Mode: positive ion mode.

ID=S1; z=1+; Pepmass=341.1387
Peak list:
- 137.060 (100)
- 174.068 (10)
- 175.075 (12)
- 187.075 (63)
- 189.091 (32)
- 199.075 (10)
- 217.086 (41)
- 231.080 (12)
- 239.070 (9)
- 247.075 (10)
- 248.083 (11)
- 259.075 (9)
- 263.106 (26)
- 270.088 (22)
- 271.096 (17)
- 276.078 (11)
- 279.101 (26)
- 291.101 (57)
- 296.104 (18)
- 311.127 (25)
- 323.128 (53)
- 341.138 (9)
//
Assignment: The ion is C20H21O5+. Estimated probability 1.00. It comes off at 1.9 min.
Peaks:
341.138: precursor
323.128: C20H19O4+
311.127: C19H19O4+
296.104: C18H16O4+•
291.101: C19H15O3+
279.101: C18H15O3+
276.078: C18H12O3+•
271.096: C16H15O4+
270.088: C16H14O4+•
263.106: C18H15O2+
259.075: C18H11O2+
248.083: C17H12O2+•
247.075: C17H11O2+
239.070: C15H11O3+
231.080: C17H11O+
217.086: C13H13O3+
199.075: C13H11O2+
189.091: C12H13O2+
187.075: C12H11O2+
175.075: C11H11O2+
174.068: C11H10O2+•
137.060: C8H9O2+

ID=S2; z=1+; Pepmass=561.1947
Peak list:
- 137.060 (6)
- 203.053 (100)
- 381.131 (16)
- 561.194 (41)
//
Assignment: Neutral formula C26H34O12 ([M+Na]+); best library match Tanegoside (Not validated), SMILES COc1cc(C2OCC(C(OC3OC(CO)C(O)C(O)C3O)c3ccc(O)c(OC)c3)C2CO)ccc1O. Stereochemistry is not determined. Belongs to Lignans, neolignans and related compounds / Lignan glycosides. It comes off at 1.9 min.
Peaks:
561.194: precursor
381.131: C20H22NaO6+
203.053: C6H12NaO6+
137.060: C8H9O2+

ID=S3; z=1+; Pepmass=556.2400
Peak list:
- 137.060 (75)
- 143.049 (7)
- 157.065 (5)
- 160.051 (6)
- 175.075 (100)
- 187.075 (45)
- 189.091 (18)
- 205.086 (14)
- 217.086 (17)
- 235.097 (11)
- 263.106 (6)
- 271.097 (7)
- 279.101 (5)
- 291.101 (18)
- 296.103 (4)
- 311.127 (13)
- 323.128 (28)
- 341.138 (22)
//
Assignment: C26H34O12, [M+NH4]+, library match (level 2). SMILES COc1cc(C(O)C2COC(c3ccc(OC4OC(CO)C(O)C(O)C4O)c(OC)c3)C2CO)ccc1O The isomer Olivil 4'-O-glucoside (COc1cc(C2OCC(O)(Cc3ccc(OC4OC(CO)C(O)C(O)C4O)c(OC)c3)C2CO)ccc1O) fits about as well. (Lignan glycosides). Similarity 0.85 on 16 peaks. It comes off at 1.9 min.
Peaks:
291.101: C19H15O3+
279.101: C18H15O3+
271.097: C16H15O4+
217.086: C13H13O3+
205.086: C12H13O3+
189.091: C12H13O2+
187.075: C12H11O2+
175.075: C11H11O2+
157.065: C11H9O+
137.060: C8H9O2+

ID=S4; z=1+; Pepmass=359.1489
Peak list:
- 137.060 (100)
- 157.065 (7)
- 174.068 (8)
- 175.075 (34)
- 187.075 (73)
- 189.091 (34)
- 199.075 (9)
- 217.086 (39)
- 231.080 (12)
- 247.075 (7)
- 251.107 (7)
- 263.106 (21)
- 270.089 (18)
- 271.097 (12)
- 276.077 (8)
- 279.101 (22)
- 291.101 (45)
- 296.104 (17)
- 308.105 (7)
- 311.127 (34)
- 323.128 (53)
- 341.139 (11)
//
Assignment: Level 2: pinoresinol | C20H22O6 | [M+H]+ | c1cc(C2OCC3C(c4ccc(O)c(OC)c4)OCC23)cc(OC)c1O. (Lignans, neolignans and related compounds / Furanoid lignans). It comes off at 1.9 min.
Peaks:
341.139: C20H21O5+
323.128: C20H19O4+
311.127: C19H19O4+
296.104: C18H16O4+•
291.101: C19H15O3+
279.101: C18H15O3+
271.097: C16H15O4+
270.089: C16H14O4+•
263.106: C18H15O2+
251.107: C17H15O2+
247.075: C17H11O2+
231.080: C17H11O+
217.086: C13H13O3+
199.075: C13H11O2+
189.091: C12H13O2+
187.075: C12H11O2+
175.075: C11H11O2+
157.065: C11H9O+
137.060: C8H9O2+

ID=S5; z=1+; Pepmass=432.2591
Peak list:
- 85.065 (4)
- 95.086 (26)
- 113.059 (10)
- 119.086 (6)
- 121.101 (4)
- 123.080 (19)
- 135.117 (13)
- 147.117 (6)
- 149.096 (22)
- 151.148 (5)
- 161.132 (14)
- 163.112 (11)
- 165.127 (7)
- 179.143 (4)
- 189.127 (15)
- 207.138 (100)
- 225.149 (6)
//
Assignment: Likely formula C21H34O8 ([M+NH4]+, ion C21H38NO8+). Estimated probability 0.95. It comes off at 2.0 min.
Peaks:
225.149: C13H21O3+
207.138: C13H19O2+
189.127: C13H17O+
179.143: C12H19O+
165.127: C11H17O+
163.112: C11H15O+
161.132: C12H17+
151.148: C11H19+
149.096: C10H13O+
147.117: C11H15+
135.117: C10H15+
123.080: C8H11O+
121.101: C9H13+
119.086: C9H11+
113.059: C6H9O2+
95.086: C7H11+
85.065: C5H9O+

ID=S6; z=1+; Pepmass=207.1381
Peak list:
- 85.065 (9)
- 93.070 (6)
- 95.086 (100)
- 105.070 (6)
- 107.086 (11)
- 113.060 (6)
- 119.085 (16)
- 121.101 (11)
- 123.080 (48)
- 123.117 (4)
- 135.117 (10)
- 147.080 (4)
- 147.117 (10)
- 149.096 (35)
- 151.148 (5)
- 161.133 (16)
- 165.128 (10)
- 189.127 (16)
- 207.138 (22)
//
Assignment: The ion is C13H19O2+. Estimated probability 1.00. It comes off at 2.0 min.
Peaks:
207.138: precursor
189.127: C13H17O+
165.128: C11H17O+
161.133: C12H17+
151.148: C11H19+
149.096: C10H13O+
147.117: C11H15+
147.080: C10H11O+
135.117: C10H15+
123.117: C9H15+
123.080: C8H11O+
121.101: C9H13+
119.085: C9H11+
113.060: C6H9O2+
107.086: C8H11+
105.070: C8H9+
95.086: C7H11+
93.070: C7H9+
85.065: C5H9O+

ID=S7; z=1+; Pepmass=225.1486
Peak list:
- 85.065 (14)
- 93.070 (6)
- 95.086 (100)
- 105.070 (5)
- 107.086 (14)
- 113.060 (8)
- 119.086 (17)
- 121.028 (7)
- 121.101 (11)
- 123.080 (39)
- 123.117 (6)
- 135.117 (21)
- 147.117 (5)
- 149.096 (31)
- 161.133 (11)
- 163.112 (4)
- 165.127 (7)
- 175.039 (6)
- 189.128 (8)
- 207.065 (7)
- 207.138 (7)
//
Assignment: Likely formula C13H20O3 ([M+H]+, ion C13H21O3+). Estimated probability 0.86. It comes off at 2.0 min.
Peaks:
207.138: C13H19O2+
189.128: C13H17O+
165.127: C11H17O+
163.112: C11H15O+
161.133: C12H17+
149.096: C10H13O+
147.117: C11H15+
135.117: C10H15+
123.117: C9H15+
123.080: C8H11O+
121.101: C9H13+
121.028: C7H5O2+
119.086: C9H11+
113.060: C6H9O2+
107.086: C8H11+
105.070: C8H9+
95.086: C7H11+
93.070: C7H9+
85.065: C5H9O+

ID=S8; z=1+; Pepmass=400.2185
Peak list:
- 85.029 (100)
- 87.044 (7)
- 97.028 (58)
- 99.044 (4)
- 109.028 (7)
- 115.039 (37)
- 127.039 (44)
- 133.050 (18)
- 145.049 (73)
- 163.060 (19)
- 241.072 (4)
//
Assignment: Likely formula C16H30O10 ([M+NH4]+, ion C16H34NO10+). Likely class: Fatty Acyls. Estimated probability 1.00. It comes off at 2.0 min.
Peaks:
163.060: C6H11O5+
145.049: C6H9O4+
133.050: C5H9O4+
127.039: C6H7O3+
115.039: C5H7O3+
109.028: C6H5O2+
99.044: C5H7O2+
97.028: C5H5O2+
87.044: C4H7O2+
85.029: C4H5O2+
Ranked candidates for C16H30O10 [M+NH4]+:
CC(C)CCOC1OC(COC2OCC(O)C(O)C2O)C(O)C(O)C1O: 0.13
CCCCCOC1OC(COC2OCC(O)C(O)C2O)C(O)C(O)C1O (in silico): 0.07
other: 0.80

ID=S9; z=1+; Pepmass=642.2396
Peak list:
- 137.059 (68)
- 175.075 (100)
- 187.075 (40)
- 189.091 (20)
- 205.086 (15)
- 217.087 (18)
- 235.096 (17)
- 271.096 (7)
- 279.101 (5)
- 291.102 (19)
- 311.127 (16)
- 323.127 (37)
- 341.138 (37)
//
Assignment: Likely formula C29H36O15 ([M+NH4]+, ion C29H40NO15+). Likely class: Lignan glycosides. Estimated probability 0.99. It comes off at 2.2 min.
Peaks:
341.138: C20H21O5+
311.127: C19H19O4+
291.102: C19H15O3+
271.096: C16H15O4+
235.096: C13H15O4+
217.087: C13H13O3+
205.086: C12H13O3+
189.091: C12H13O2+
187.075: C12H11O2+
175.075: C11H11O2+
137.059: C8H9O2+

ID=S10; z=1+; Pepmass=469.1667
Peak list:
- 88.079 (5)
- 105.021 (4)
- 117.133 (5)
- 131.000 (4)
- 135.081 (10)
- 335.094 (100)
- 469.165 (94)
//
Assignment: No annotation. It comes off at 2.2 min.

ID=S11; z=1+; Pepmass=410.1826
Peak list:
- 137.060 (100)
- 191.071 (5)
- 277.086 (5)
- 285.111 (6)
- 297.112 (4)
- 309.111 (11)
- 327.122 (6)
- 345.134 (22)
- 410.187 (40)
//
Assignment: Likely formula C20H24O8 ([M+NH4]+, ion C20H28NO8+). Estimated probability 0.95. It comes off at 2.3 min.
Peaks:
345.134: C19H21O6+
327.122: C19H19O5+
309.111: C19H17O4+
297.112: C18H17O4+
277.086: C18H13O3+
191.071: C11H11O3+
137.060: C8H9O2+
Ranked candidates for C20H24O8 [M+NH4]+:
Massoniresinol, COc1cc(CC2(O)COC(c3ccc(O)c(OC)c3)C2(O)CO)ccc1O: 0.09
COc1cc(C2Oc3c(OC)cc(C(O)C(O)CO)cc3C2CO)ccc1O: 0.06
other: 0.85

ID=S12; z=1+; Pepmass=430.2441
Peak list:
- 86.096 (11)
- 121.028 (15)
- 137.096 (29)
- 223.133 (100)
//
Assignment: Ion formula probably C21H36NO8+. Estimated probability 0.66. It comes off at 2.3 min.
Peaks:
223.133: C13H19O3+
137.096: C9H13O+
121.028: C7H5O2+

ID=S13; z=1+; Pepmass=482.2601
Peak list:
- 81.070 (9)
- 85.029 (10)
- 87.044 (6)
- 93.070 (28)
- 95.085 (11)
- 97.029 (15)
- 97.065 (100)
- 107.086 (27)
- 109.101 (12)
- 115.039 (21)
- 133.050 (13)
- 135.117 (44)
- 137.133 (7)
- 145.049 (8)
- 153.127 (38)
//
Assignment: Likely formula C21H36O11 ([M+NH4]+, ion C21H40NO11+). Estimated probability 0.96. It comes off at 2.3 min.
Peaks:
153.127: C10H17O+
145.049: C6H9O4+
137.133: C10H17+
135.117: C10H15+
133.050: C5H9O4+
115.039: C5H7O3+
109.101: C8H13+
107.086: C8H11+
97.065: C6H9O+
97.029: C5H5O2+
95.085: C7H11+
93.070: C7H9+
87.044: C4H7O2+
85.029: C4H5O2+
81.070: C6H9+

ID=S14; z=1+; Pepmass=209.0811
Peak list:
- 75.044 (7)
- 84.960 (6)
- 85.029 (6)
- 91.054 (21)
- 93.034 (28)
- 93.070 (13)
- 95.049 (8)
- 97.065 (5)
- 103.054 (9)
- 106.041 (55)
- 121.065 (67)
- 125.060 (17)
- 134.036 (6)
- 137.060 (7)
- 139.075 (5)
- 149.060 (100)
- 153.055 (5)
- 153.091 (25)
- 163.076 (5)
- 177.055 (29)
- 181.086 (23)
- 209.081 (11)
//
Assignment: The ion is C11H13O4+. Estimated probability 1.00. It comes off at 2.4 min.
Peaks:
209.081: precursor
181.086: C10H13O3+
177.055: C10H9O3+
163.076: C10H11O2+
153.091: C9H13O2+
153.055: C8H9O3+
149.060: C9H9O2+
139.075: C8H11O2+
137.060: C8H9O2+
125.060: C7H9O2+
121.065: C8H9O+
106.041: C7H6O+•
103.054: C8H7+
97.065: C6H9O+
95.049: C6H7O+
93.070: C7H9+
93.034: C6H5O+
91.054: C7H7+
85.029: C4H5O2+
75.044: C3H7O2+

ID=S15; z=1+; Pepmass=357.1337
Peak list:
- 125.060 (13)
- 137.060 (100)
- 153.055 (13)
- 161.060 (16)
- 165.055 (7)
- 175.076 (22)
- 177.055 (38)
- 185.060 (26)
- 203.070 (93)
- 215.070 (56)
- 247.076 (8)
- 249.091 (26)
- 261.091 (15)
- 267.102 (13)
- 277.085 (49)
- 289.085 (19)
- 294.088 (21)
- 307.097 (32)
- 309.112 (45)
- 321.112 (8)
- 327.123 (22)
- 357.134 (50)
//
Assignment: The ion is C20H21O6+. Estimated probability 1.00. It comes off at 2.4 min.
Peaks:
357.134: precursor
327.123: C19H19O5+
321.112: C20H17O4+
309.112: C19H17O4+
307.097: C19H15O4+
294.088: C18H14O4+•
289.085: C19H13O3+
277.085: C18H13O3+
267.102: C17H15O3+
261.091: C18H13O2+
249.091: C17H13O2+
247.076: C17H11O2+
215.070: C13H11O3+
203.070: C12H11O3+
185.060: C12H9O2+
177.055: C10H9O3+
175.076: C11H11O2+
165.055: C9H9O3+
161.060: C10H9O2+
153.055: C8H9O3+
137.060: C8H9O2+
125.060: C7H9O2+

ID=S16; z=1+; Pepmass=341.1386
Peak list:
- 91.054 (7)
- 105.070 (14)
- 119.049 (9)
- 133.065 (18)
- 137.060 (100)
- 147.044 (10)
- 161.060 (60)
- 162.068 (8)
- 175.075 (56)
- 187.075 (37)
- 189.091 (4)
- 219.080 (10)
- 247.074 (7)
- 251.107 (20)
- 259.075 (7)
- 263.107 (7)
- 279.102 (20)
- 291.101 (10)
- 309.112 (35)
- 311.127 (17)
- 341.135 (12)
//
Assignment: The ion is C20H21O5+. Estimated probability 1.00. It comes off at 2.5 min.
Peaks:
341.135: precursor
311.127: C19H19O4+
309.112: C19H17O4+
291.101: C19H15O3+
279.102: C18H15O3+
263.107: C18H15O2+
259.075: C18H11O2+
251.107: C17H15O2+
219.080: C16H11O+
189.091: C12H13O2+
187.075: C12H11O2+
175.075: C11H11O2+
161.060: C10H9O2+
147.044: C9H7O2+
137.060: C8H9O2+
133.065: C9H9O+
119.049: C8H7O+
105.070: C8H9+
91.054: C7H7+

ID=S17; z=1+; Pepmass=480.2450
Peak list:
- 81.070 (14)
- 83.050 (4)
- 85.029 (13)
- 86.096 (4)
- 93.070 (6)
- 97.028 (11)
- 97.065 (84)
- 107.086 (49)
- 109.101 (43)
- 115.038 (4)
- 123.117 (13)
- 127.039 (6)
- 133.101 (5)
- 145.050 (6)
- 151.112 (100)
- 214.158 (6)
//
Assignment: Likely formula C21H34O11 ([M+NH4]+, ion C21H38NO11+). Estimated probability 0.99. It comes off at 2.5 min.
Peaks:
214.158: C15H20N+
151.112: C10H15O+
145.050: C6H9O4+
133.101: C10H13+
127.039: C6H7O3+
123.117: C9H15+
115.038: C5H7O3+
109.101: C8H13+
107.086: C8H11+
97.065: C6H9O+
97.028: C5H5O2+
93.070: C7H9+
85.029: C4H5O2+
83.050: C5H7O+
81.070: C6H9+

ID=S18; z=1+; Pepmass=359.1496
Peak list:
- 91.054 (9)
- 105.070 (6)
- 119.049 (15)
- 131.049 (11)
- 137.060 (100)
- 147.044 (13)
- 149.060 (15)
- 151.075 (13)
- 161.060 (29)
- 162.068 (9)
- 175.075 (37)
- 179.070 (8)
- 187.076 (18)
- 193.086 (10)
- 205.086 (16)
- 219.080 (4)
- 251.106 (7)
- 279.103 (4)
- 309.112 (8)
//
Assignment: The ion is C20H23O6+. Estimated probability 1.00. It comes off at 2.5 min.
Peaks:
309.112: C19H17O4+
279.103: C18H15O3+
251.106: C17H15O2+
205.086: C12H13O3+
193.086: C11H13O3+
187.076: C12H11O2+
179.070: C10H11O3+
175.075: C11H11O2+
161.060: C10H9O2+
151.075: C9H11O2+
149.060: C9H9O2+
147.044: C9H7O2+
137.060: C8H9O2+
131.049: C9H7O+
119.049: C8H7O+
105.070: C8H9+
91.054: C7H7+

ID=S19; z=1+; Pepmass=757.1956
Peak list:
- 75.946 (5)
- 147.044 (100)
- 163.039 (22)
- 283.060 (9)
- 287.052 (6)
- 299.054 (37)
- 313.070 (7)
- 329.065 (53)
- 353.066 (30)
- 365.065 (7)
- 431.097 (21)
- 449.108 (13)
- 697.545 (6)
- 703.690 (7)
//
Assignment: Isoorientin 2''-[p-coumaroyl-(->6)-glucoside], O=C(C=Cc1ccc(O)cc1)OCC1OC(OC2C(c3c(O)cc4oc(-c5ccc(O)c(O)c5)cc(=O)c4c3O)OC(CO)C(O)C2O)C(O)C(O)C1O or a close isomer (C36H36O18, [M+H]+). Likely class: Flavonoids. Estimated probability 0.94. It comes off at 2.6 min.
Peaks:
449.108: C21H21O11+
431.097: C21H19O10+
365.065: C20H13O7+
353.066: C19H13O7+
329.065: C17H13O7+
313.070: C17H13O6+
299.054: C16H11O6+
283.060: C16H11O5+
163.039: C9H7O3+
147.044: C9H7O2+
Ranked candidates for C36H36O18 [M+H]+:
Isoorientin 2''-[p-coumaroyl-(->6)-glucoside], O=C(C=Cc1ccc(O)cc1)OCC1OC(OC2C(c3c(O)cc4oc(-c5ccc(O)c(O)c5)cc(=O)c4c3O)OC(CO)C(O)C2O)C(O)C(O)C1O: 0.10
O=C(C=Cc1ccc(O)cc1)OCC1OC(Oc2cc3oc(-c4ccc(O)c(O)c4)cc(=O)c3c(O)c2C2OC(CO)C(O)C(O)C2O)C(O)C(O)C1O (in silico): 0.07
other: 0.83

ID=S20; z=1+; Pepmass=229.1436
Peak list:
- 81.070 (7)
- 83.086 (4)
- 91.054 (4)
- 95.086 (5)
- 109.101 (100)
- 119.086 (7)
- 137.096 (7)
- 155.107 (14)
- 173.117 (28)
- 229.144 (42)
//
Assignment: Likely formula C12H20O4 ([M+H]+, ion C12H21O4+). Estimated probability 0.92. It comes off at 2.6 min.
Peaks:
229.144: precursor
173.117: C9H17O3+
155.107: C9H15O2+
137.096: C9H13O+
119.086: C9H11+
109.101: C8H13+
95.086: C7H11+
91.054: C7H7+
83.086: C6H11+
81.070: C6H9+

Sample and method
Organism: Cucumis melo
Acquired on: q-exactive
Study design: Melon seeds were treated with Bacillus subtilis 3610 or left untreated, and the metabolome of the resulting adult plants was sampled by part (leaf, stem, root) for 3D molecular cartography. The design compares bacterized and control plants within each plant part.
Treatment: untreated seeds (control)
Material: stem
Time: 45 days plant
Title: Bacterized plants 2 - control and 3610
